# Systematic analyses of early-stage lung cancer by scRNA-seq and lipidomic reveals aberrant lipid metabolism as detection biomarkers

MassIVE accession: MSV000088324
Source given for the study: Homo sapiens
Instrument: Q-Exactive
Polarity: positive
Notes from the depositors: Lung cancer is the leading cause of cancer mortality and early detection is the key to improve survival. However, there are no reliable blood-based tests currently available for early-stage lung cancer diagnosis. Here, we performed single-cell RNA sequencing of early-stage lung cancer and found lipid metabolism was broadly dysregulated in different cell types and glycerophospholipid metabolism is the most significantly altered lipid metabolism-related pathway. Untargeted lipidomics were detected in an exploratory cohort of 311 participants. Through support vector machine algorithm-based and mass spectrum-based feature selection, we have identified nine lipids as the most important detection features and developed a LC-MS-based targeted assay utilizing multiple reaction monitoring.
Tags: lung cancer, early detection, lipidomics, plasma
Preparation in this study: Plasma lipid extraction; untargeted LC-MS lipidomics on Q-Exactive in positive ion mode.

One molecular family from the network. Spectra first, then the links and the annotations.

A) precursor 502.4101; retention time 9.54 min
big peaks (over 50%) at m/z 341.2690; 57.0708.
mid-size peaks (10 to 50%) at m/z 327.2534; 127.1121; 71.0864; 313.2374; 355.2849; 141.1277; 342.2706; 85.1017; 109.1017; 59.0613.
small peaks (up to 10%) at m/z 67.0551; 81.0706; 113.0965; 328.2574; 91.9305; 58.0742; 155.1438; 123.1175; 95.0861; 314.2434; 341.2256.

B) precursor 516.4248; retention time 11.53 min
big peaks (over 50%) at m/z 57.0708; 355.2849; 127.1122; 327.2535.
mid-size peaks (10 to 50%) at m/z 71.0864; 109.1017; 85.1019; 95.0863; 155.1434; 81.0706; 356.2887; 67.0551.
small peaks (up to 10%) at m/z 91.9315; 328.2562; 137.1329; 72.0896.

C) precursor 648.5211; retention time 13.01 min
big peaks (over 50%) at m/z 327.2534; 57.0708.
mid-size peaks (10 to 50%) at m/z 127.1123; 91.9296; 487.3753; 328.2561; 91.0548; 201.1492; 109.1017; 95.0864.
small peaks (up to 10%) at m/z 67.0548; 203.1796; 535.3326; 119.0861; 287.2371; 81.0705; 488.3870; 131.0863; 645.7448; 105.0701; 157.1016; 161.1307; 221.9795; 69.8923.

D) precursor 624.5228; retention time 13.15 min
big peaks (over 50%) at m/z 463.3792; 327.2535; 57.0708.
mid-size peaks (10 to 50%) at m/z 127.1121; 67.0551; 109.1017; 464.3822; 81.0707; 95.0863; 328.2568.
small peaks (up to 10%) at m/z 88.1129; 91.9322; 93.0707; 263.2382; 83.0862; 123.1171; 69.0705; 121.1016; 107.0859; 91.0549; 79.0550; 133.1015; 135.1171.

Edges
B = A +CH2 (14.0147)
D = B +C8H12 (108.0980)
C = B +C10H12 (132.0963)

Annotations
B: C29H58NO6+; most likely C29H54O6 as [M+NH4]+. No structure assigned. Class: Glycerolipids. Confidence 0.98.
A: C28H56NO6+; most likely C28H52O6 as [M+NH4]+. No structure assigned. Class: Glycerolipids.
D: [M+NH4]+ of TG 34:2, C37H66O6 (rule-based lipid annotation).
C: Best ion formula, uncertain: C39H70NO6+.
